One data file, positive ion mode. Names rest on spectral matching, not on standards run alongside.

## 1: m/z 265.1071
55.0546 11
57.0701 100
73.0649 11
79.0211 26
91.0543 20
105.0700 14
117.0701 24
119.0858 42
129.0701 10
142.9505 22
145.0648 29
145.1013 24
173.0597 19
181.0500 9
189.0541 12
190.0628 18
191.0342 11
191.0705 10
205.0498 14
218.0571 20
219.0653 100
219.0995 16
C14H17O5+; most likely C14H16O5 as [M+H]+. No structure assigned. (p = 0.98). RT 116 s.
Structure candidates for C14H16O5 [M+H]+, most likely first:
- CCC1(C)C(=O)C=C2C(=COC(C(=O)O)=C2C)C1O, p=0.41
- other, p=0.59
Annotated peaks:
- 55.0546 = C4H7+
- 57.0701 = C4H9+
- 73.0649 = C4H9O+
- 91.0543 = C7H7+
- 105.0700 = C8H9+
- 117.0701 = C9H9+
- 119.0858 = C9H11+
- 129.0701 = C10H9+
- 145.0648 = C10H9O+
- 145.1013 = C11H13+
- 173.0597 = C11H9O2+ loss of C3H8O3
- 181.0500 = C9H9O4+ loss of C5H8O
- 189.0541 = C11H9O3+ loss of C3H8O2
- 190.0628 = C11H10O3+•
- 191.0342 = C10H7O4+ loss of C4H10O
- 191.0705 = C11H11O3+ loss of C3H6O2
- 205.0498 = C11H9O4+ loss of C3H8O
- 218.0571 = C12H10O4+•
- 219.0653 = C12H11O4+ loss of C2H6O

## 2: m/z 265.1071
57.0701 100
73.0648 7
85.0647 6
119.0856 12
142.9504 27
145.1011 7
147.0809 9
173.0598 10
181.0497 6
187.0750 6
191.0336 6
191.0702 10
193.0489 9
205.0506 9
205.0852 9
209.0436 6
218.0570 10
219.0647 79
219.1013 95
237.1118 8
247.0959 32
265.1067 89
C14H17O5+; most likely C14H16O5 as [M+H]+. No structure assigned. (p = 0.97). RT 117 s.
Structure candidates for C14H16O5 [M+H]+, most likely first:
- CCC1(C)C(=O)C=C2C(=COC(C(=O)O)=C2C)C1O, p=0.19
- other, p=0.81
Annotated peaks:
- 57.0701 = C4H9+
- 73.0648 = C4H9O+
- 85.0647 = C5H9O+
- 119.0856 = C9H11+
- 145.1011 = C11H13+
- 147.0809 = C10H11O+
- 173.0598 = C11H9O2+ loss of C3H8O3
- 181.0497 = C9H9O4+ loss of C5H8O
- 187.0750 = C12H11O2+ loss of C2H6O3
- 191.0336 = C10H7O4+ loss of C4H10O
- 191.0702 = C11H11O3+ loss of C3H6O2
- 193.0489 = C10H9O4+ loss of C4H8O
- 205.0852 = C12H13O3+ loss of C2H4O2
- 209.0436 = C10H9O5+ loss of C4H8
- 218.0570 = C12H10O4+•
- 219.0647 = C12H11O4+ loss of C2H6O
- 219.1013 = C13H15O3+ loss of CH2O2
- 237.1118 = C13H17O4+ loss of CO
- 247.0959 = C14H15O4+ loss of H2O
- 265.1067 = precursor

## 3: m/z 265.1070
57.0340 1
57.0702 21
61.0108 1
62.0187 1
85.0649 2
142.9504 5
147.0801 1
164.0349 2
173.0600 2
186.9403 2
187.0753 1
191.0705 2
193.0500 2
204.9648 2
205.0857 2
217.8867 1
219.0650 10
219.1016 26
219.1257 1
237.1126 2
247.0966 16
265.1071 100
C14H17O5+; most likely C14H16O5 as [M+H]+. No structure assigned. (p = 0.97). RT 117 s.
Structure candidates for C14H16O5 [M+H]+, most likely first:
- CCC1(C)C(=O)C=C2C(=COC(C(=O)O)=C2C)C1O, p=0.19
- other, p=0.81
Annotated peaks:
- 57.0702 = C4H9+
- 85.0649 = C5H9O+
- 147.0801 = C10H11O+
- 173.0600 = C11H9O2+ loss of C3H8O3
- 191.0705 = C11H11O3+ loss of C3H6O2
- 193.0500 = C10H9O4+ loss of C4H8O
- 205.0857 = C12H13O3+ loss of C2H4O2
- 219.0650 = C12H11O4+ loss of C2H6O
- 219.1016 = C13H15O3+ loss of CH2O2
- 237.1126 = C13H17O4+ loss of CO
- 247.0966 = C14H15O4+ loss of H2O
- 265.1071 = precursor

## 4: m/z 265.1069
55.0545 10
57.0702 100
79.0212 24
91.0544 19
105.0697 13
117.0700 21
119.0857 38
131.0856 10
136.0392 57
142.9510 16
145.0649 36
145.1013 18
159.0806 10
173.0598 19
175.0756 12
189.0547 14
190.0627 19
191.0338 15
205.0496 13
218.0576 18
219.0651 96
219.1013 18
C14H17O5+; most likely C14H16O5 as [M+H]+. No structure assigned. (p = 0.98). RT 118 s.
Structure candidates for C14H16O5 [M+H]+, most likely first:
- CCC1(C)C(=O)C=C2C(=COC(C(=O)O)=C2C)C1O, p=0.41
- other, p=0.59
Annotated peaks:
- 55.0545 = C4H7+
- 57.0702 = C4H9+
- 91.0544 = C7H7+
- 105.0697 = C8H9+
- 117.0700 = C9H9+
- 119.0857 = C9H11+
- 131.0856 = C10H11+
- 145.0649 = C10H9O+
- 145.1013 = C11H13+
- 159.0806 = C11H11O+
- 173.0598 = C11H9O2+ loss of C3H8O3
- 175.0756 = C11H11O2+ loss of C3H6O3
- 189.0547 = C11H9O3+ loss of C3H8O2
- 190.0627 = C11H10O3+•
- 191.0338 = C10H7O4+ loss of C4H10O
- 205.0496 = C11H9O4+ loss of C3H8O
- 218.0576 = C12H10O4+•
- 219.0651 = C12H11O4+ loss of C2H6O
- 219.1013 = C13H15O3+ loss of CH2O2

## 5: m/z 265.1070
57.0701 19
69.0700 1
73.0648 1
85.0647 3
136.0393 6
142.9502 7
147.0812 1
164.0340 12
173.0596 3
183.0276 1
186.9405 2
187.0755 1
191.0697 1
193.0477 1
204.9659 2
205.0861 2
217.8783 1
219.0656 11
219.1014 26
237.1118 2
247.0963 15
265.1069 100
C14H17O5+; most likely C14H16O5 as [M+H]+. No structure assigned. (p = 0.95). RT 118 s.
Structure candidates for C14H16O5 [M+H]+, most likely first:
- CCC1(C)C(=O)C=C2C(=COC(C(=O)O)=C2C)C1O, p=0.18
- other, p=0.82
Annotated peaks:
- 57.0701 = C4H9+
- 85.0647 = C5H9O+
- 173.0596 = C11H9O2+ loss of C3H8O3
- 205.0861 = C12H13O3+ loss of C2H4O2
- 219.0656 = C12H11O4+ loss of C2H6O
- 219.1014 = C13H15O3+ loss of CH2O2
- 237.1118 = C13H17O4+ loss of CO
- 247.0963 = C14H15O4+ loss of H2O
- 265.1069 = precursor

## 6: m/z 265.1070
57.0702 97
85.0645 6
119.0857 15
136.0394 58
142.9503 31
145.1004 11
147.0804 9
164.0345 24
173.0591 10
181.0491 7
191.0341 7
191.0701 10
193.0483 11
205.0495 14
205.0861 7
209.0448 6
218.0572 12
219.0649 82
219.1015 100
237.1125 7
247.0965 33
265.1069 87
C14H17O5+; most likely C14H16O5 as [M+H]+. No structure assigned. (p = 0.95). RT 118 s.
Structure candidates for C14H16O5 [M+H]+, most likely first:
- CCC1(C)C(=O)C=C2C(=COC(C(=O)O)=C2C)C1O, p=0.18
- other, p=0.82
Annotated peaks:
- 57.0702 = C4H9+
- 85.0645 = C5H9O+
- 119.0857 = C9H11+
- 145.1004 = C11H13+
- 147.0804 = C10H11O+
- 173.0591 = C11H9O2+ loss of C3H8O3
- 181.0491 = C9H9O4+ loss of C5H8O
- 191.0341 = C10H7O4+ loss of C4H10O
- 191.0701 = C11H11O3+ loss of C3H6O2
- 205.0495 = C11H9O4+ loss of C3H8O
- 205.0861 = C12H13O3+ loss of C2H4O2
- 209.0448 = C10H9O5+ loss of C4H8
- 218.0572 = C12H10O4+•
- 219.0649 = C12H11O4+ loss of C2H6O
- 219.1015 = C13H15O3+ loss of CH2O2
- 237.1125 = C13H17O4+ loss of CO
- 247.0965 = C14H15O4+ loss of H2O
- 265.1069 = precursor

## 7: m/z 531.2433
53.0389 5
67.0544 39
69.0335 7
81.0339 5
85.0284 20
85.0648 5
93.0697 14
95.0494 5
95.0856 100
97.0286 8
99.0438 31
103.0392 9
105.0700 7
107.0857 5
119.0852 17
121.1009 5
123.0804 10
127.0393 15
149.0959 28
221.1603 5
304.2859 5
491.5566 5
Ion formula probably C25H39O12+. (p = 0.51). RT 119 s.
Annotated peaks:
- 53.0389 = C4H5+
- 67.0544 = C5H7+
- 69.0335 = C4H5O+
- 81.0339 = C5H5O+
- 85.0284 = C4H5O2+
- 85.0648 = C5H9O+
- 93.0697 = C7H9+
- 95.0494 = C6H7O+
- 95.0856 = C7H11+
- 97.0286 = C5H5O2+
- 99.0438 = C5H7O2+
- 103.0392 = C4H7O3+
- 105.0700 = C8H9+
- 107.0857 = C8H11+
- 119.0852 = C9H11+
- 121.1009 = C9H13+
- 123.0804 = C8H11O+
- 127.0393 = C6H7O3+
- 149.0959 = C10H13O+

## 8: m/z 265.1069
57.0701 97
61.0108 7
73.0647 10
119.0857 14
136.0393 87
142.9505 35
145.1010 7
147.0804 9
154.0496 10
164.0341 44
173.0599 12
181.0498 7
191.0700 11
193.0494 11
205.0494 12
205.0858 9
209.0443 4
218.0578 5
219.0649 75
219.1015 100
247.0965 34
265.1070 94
C14H17O5+; most likely C14H16O5 as [M+H]+. No structure assigned. (p = 0.94). RT 120 s.
Structure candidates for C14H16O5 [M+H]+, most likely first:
- CCC1(C)C(=O)C=C2C(=COC(C(=O)O)=C2C)C1O, p=0.18
- other, p=0.82
Annotated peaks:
- 57.0701 = C4H9+
- 73.0647 = C4H9O+
- 119.0857 = C9H11+
- 145.1010 = C11H13+
- 147.0804 = C10H11O+
- 173.0599 = C11H9O2+ loss of C3H8O3
- 181.0498 = C9H9O4+ loss of C5H8O
- 191.0700 = C11H11O3+ loss of C3H6O2
- 193.0494 = C10H9O4+ loss of C4H8O
- 205.0494 = C11H9O4+ loss of C3H8O
- 205.0858 = C12H13O3+ loss of C2H4O2
- 209.0443 = C10H9O5+ loss of C4H8
- 219.0649 = C12H11O4+ loss of C2H6O
- 219.1015 = C13H15O3+ loss of CH2O2
- 247.0965 = C14H15O4+ loss of H2O
- 265.1070 = precursor

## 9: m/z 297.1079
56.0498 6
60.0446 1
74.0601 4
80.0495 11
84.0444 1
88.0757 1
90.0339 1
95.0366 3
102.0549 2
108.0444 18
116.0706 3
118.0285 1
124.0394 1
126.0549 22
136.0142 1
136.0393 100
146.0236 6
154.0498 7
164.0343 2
Neutral formula C13H16N2O6 ([M+H]+); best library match methyl 2-[(3-formamido-2-hydroxybenzoyl)amino]-3-hydroxybutanoate, SMILES COC(=O)C(NC(=O)c1cccc(NC=O)c1O)C(C)O. RT 120 s.
Annotated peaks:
- 74.0601 = C3H8NO+
- 80.0495 = C5H6N+
- 90.0339 = C6H4N+
- 102.0549 = C4H8NO2+
- 108.0444 = C6H6NO+
- 116.0706 = C5H10NO2+
- 118.0285 = C7H4NO+
- 124.0394 = C6H6NO2+
- 126.0549 = C6H8NO2+
- 136.0393 = C7H6NO2+
- 154.0498 = C7H8NO3+
- 164.0343 = C8H6NO3+

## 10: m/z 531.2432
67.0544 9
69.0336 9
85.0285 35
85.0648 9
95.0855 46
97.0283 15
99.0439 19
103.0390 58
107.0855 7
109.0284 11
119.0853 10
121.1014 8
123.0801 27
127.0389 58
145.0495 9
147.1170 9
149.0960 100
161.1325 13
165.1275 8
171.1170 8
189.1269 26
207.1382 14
Composition C25H39O12+; not identified further. (p = 0.99). RT 120 s.
Annotated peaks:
- 67.0544 = C5H7+
- 69.0336 = C4H5O+
- 85.0285 = C4H5O2+
- 85.0648 = C5H9O+
- 95.0855 = C7H11+
- 97.0283 = C5H5O2+
- 99.0439 = C5H7O2+
- 103.0390 = C4H7O3+
- 107.0855 = C8H11+
- 109.0284 = C6H5O2+
- 119.0853 = C9H11+
- 121.1014 = C9H13+
- 123.0801 = C8H11O+
- 127.0389 = C6H7O3+
- 145.0495 = C6H9O4+
- 147.1170 = C11H15+
- 149.0960 = C10H13O+
- 161.1325 = C12H17+
- 165.1275 = C11H17O+
- 171.1170 = C13H15+
- 189.1269 = C13H17O+
- 207.1382 = C13H19O2+

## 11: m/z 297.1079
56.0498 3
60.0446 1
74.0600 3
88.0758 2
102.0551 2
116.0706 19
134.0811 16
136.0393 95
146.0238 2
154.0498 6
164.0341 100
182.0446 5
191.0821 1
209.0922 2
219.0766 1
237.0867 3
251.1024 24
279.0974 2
Level 3: C13H16N2O6 | [M+H]+ | methyl 2-[(3-formamido-2-hydroxybenzoyl)amino]-3-hydroxybutanoate or isomer | COC(=O)C(NC(=O)c1cccc(NC=O)c1O)C(C)O. RT 121 s.
Annotated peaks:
- 74.0600 = C3H8NO+
- 102.0551 = C4H8NO2+
- 116.0706 = C5H10NO2+
- 134.0811 = C5H12NO3+
- 136.0393 = C7H6NO2+
- 154.0498 = C7H8NO3+
- 164.0341 = C8H6NO3+
- 182.0446 = C8H8NO4+
- 191.0821 = C10H11N2O2+
- 237.0867 = C11H13N2O4+ loss of C2H4O2
- 251.1024 = C12H15N2O4+ loss of CH2O2
- 279.0974 = C13H15N2O5+ loss of H2O

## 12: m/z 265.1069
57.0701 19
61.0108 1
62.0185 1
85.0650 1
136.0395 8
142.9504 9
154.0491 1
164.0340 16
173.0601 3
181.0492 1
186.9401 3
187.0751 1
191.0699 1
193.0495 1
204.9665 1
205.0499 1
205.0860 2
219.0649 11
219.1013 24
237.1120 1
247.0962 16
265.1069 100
C14H17O5+; most likely C14H16O5 as [M+H]+. No structure assigned. (p = 0.95). RT 121 s.
Structure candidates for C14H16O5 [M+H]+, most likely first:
- CCC1(C)C(=O)C=C2C(=COC(C(=O)O)=C2C)C1O, p=0.18
- other, p=0.82
Annotated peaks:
- 57.0701 = C4H9+
- 85.0650 = C5H9O+
- 173.0601 = C11H9O2+ loss of C3H8O3
- 191.0699 = C11H11O3+ loss of C3H6O2
- 193.0495 = C10H9O4+ loss of C4H8O
- 205.0860 = C12H13O3+ loss of C2H4O2
- 219.0649 = C12H11O4+ loss of C2H6O
- 219.1013 = C13H15O3+ loss of CH2O2
- 247.0962 = C14H15O4+ loss of H2O
- 265.1069 = precursor

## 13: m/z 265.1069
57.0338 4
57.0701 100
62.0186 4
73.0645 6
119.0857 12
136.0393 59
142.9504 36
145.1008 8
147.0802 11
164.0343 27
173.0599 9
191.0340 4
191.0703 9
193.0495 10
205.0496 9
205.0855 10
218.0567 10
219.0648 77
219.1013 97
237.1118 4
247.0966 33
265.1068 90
C14H17O5+; most likely C14H16O5 as [M+H]+. No structure assigned. (p = 0.96). RT 121 s.
Structure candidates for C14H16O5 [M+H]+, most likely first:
- CCC1(C)C(=O)C=C2C(=COC(C(=O)O)=C2C)C1O, p=0.18
- other, p=0.82
Annotated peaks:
- 57.0338 = C3H5O+
- 57.0701 = C4H9+
- 73.0645 = C4H9O+
- 119.0857 = C9H11+
- 145.1008 = C11H13+
- 147.0802 = C10H11O+
- 173.0599 = C11H9O2+ loss of C3H8O3
- 191.0340 = C10H7O4+ loss of C4H10O
- 191.0703 = C11H11O3+ loss of C3H6O2
- 193.0495 = C10H9O4+ loss of C4H8O
- 205.0496 = C11H9O4+ loss of C3H8O
- 205.0855 = C12H13O3+ loss of C2H4O2
- 218.0567 = C12H10O4+•
- 219.0648 = C12H11O4+ loss of C2H6O
- 219.1013 = C13H15O3+ loss of CH2O2
- 237.1118 = C13H17O4+ loss of CO
- 247.0966 = C14H15O4+ loss of H2O
- 265.1068 = precursor

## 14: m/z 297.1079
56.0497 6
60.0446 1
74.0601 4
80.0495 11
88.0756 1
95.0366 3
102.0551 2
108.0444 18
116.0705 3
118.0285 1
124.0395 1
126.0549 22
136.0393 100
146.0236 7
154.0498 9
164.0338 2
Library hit: methyl 2-[(3-formamido-2-hydroxybenzoyl)amino]-3-hydroxybutanoate; C13H16N2O6; [M+H]+; COC(=O)C(NC(=O)c1cccc(NC=O)c1O)C(C)O. RT 122 s.
Annotated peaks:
- 74.0601 = C3H8NO+
- 80.0495 = C5H6N+
- 102.0551 = C4H8NO2+
- 108.0444 = C6H6NO+
- 116.0705 = C5H10NO2+
- 118.0285 = C7H4NO+
- 124.0395 = C6H6NO2+
- 126.0549 = C6H8NO2+
- 136.0393 = C7H6NO2+
- 154.0498 = C7H8NO3+
- 164.0338 = C8H6NO3+

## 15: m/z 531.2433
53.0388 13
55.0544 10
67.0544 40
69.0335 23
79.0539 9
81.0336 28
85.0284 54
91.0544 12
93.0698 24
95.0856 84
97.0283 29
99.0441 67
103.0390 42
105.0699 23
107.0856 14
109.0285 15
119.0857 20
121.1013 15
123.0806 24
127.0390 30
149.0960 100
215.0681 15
C25H39O12+; most likely C25H38O12 as [M+H]+. No structure assigned. (p = 0.85). RT 122 s.
Annotated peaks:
- 53.0388 = C4H5+
- 55.0544 = C4H7+
- 67.0544 = C5H7+
- 69.0335 = C4H5O+
- 79.0539 = C6H7+
- 81.0336 = C5H5O+
- 85.0284 = C4H5O2+
- 91.0544 = C7H7+
- 93.0698 = C7H9+
- 95.0856 = C7H11+
- 97.0283 = C5H5O2+
- 99.0441 = C5H7O2+
- 103.0390 = C4H7O3+
- 105.0699 = C8H9+
- 107.0856 = C8H11+
- 109.0285 = C6H5O2+
- 119.0857 = C9H11+
- 121.1013 = C9H13+
- 123.0806 = C8H11O+
- 127.0390 = C6H7O3+
- 149.0960 = C10H13O+

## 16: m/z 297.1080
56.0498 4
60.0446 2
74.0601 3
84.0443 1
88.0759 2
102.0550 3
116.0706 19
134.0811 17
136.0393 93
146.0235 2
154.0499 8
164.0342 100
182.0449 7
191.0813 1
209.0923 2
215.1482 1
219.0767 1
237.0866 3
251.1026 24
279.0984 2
[M+H]+ of C13H16N2O6. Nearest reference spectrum methyl 2-[(3-formamido-2-hydroxybenzoyl)amino]-3-hydroxybutanoate, COC(=O)C(NC(=O)c1cccc(NC=O)c1O)C(C)O; the fit is partial, so an isomer is as likely. RT 122 s.
Annotated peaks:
- 74.0601 = C3H8NO+
- 102.0550 = C4H8NO2+
- 116.0706 = C5H10NO2+
- 134.0811 = C5H12NO3+
- 136.0393 = C7H6NO2+
- 154.0499 = C7H8NO3+
- 164.0342 = C8H6NO3+
- 182.0449 = C8H8NO4+
- 191.0813 = C10H11N2O2+
- 237.0866 = C11H13N2O4+ loss of C2H4O2
- 251.1026 = C12H15N2O4+ loss of CH2O2

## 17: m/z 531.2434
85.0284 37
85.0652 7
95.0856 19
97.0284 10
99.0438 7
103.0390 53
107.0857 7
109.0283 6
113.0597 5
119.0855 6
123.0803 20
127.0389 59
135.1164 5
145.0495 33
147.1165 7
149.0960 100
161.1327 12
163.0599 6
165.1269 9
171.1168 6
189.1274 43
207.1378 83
Composition C25H39O12+; not identified further. (p = 0.99). RT 122 s.
Annotated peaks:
- 85.0284 = C4H5O2+
- 85.0652 = C5H9O+
- 95.0856 = C7H11+
- 97.0284 = C5H5O2+
- 99.0438 = C5H7O2+
- 103.0390 = C4H7O3+
- 107.0857 = C8H11+
- 109.0283 = C6H5O2+
- 113.0597 = C6H9O2+
- 119.0855 = C9H11+
- 123.0803 = C8H11O+
- 127.0389 = C6H7O3+
- 135.1164 = C10H15+
- 145.0495 = C6H9O4+
- 147.1165 = C11H15+
- 149.0960 = C10H13O+
- 161.1327 = C12H17+
- 163.0599 = C6H11O5+
- 165.1269 = C11H17O+
- 171.1168 = C13H15+
- 189.1274 = C13H17O+
- 207.1378 = C13H19O2+

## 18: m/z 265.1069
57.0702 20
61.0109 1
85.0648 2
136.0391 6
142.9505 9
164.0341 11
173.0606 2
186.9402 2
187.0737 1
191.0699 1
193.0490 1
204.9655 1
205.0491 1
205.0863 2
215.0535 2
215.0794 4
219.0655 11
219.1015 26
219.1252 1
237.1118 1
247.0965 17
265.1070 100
C14H17O5+; most likely C14H16O5 as [M+H]+. No structure assigned. (p = 0.95). RT 122 s.
Structure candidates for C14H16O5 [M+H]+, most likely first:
- CCC1(C)C(=O)C=C2C(=COC(C(=O)O)=C2C)C1O, p=0.18
- other, p=0.82
Annotated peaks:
- 57.0702 = C4H9+
- 85.0648 = C5H9O+
- 173.0606 = C11H9O2+ loss of C3H8O3
- 193.0490 = C10H9O4+ loss of C4H8O
- 205.0491 = C11H9O4+ loss of C3H8O
- 205.0863 = C12H13O3+ loss of C2H4O2
- 219.0655 = C12H11O4+ loss of C2H6O
- 219.1015 = C13H15O3+ loss of CH2O2
- 237.1118 = C13H17O4+ loss of CO
- 247.0965 = C14H15O4+ loss of H2O
- 265.1070 = precursor

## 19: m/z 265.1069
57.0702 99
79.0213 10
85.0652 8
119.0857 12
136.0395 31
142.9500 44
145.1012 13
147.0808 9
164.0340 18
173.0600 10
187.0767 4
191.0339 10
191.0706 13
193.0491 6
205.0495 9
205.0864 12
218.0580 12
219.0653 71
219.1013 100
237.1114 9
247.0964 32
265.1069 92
C14H17O5+; most likely C14H16O5 as [M+H]+. No structure assigned. (p = 0.96). RT 123 s.
Structure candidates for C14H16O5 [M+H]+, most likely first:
- CCC1(C)C(=O)C=C2C(=COC(C(=O)O)=C2C)C1O, p=0.18
- other, p=0.82
Annotated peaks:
- 57.0702 = C4H9+
- 85.0652 = C5H9O+
- 119.0857 = C9H11+
- 145.1012 = C11H13+
- 147.0808 = C10H11O+
- 173.0600 = C11H9O2+ loss of C3H8O3
- 191.0339 = C10H7O4+ loss of C4H10O
- 191.0706 = C11H11O3+ loss of C3H6O2
- 193.0491 = C10H9O4+ loss of C4H8O
- 205.0495 = C11H9O4+ loss of C3H8O
- 205.0864 = C12H13O3+ loss of C2H4O2
- 218.0580 = C12H10O4+•
- 219.0653 = C12H11O4+ loss of C2H6O
- 219.1013 = C13H15O3+ loss of CH2O2
- 237.1114 = C13H17O4+ loss of CO
- 247.0964 = C14H15O4+ loss of H2O
- 265.1069 = precursor

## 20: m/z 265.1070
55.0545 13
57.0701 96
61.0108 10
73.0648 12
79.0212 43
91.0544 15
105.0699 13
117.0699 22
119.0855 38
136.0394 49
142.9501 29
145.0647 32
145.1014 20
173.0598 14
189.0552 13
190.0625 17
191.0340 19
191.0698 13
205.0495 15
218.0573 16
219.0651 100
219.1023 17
C14H17O5+; most likely C14H16O5 as [M+H]+. No structure assigned. (p = 0.98). RT 123 s.
Structure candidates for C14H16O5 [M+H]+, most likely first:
- CCC1(C)C(=O)C=C2C(=COC(C(=O)O)=C2C)C1O, p=0.41
- other, p=0.59
Annotated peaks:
- 55.0545 = C4H7+
- 57.0701 = C4H9+
- 73.0648 = C4H9O+
- 91.0544 = C7H7+
- 105.0699 = C8H9+
- 117.0699 = C9H9+
- 119.0855 = C9H11+
- 145.0647 = C10H9O+
- 145.1014 = C11H13+
- 173.0598 = C11H9O2+ loss of C3H8O3
- 189.0552 = C11H9O3+ loss of C3H8O2
- 190.0625 = C11H10O3+•
- 191.0340 = C10H7O4+ loss of C4H10O
- 191.0698 = C11H11O3+ loss of C3H6O2
- 205.0495 = C11H9O4+ loss of C3H8O
- 218.0573 = C12H10O4+•
- 219.0651 = C12H11O4+ loss of C2H6O
- 219.1023 = C13H15O3+ loss of CH2O2

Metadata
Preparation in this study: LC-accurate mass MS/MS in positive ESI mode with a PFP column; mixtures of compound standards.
Material: mixture of reference compounds (metabolites and exposome chemicals)
Run type: standard
Method: positive ESI, PFP column
Project: 2022 CASMI Contest - Raw Data
Repository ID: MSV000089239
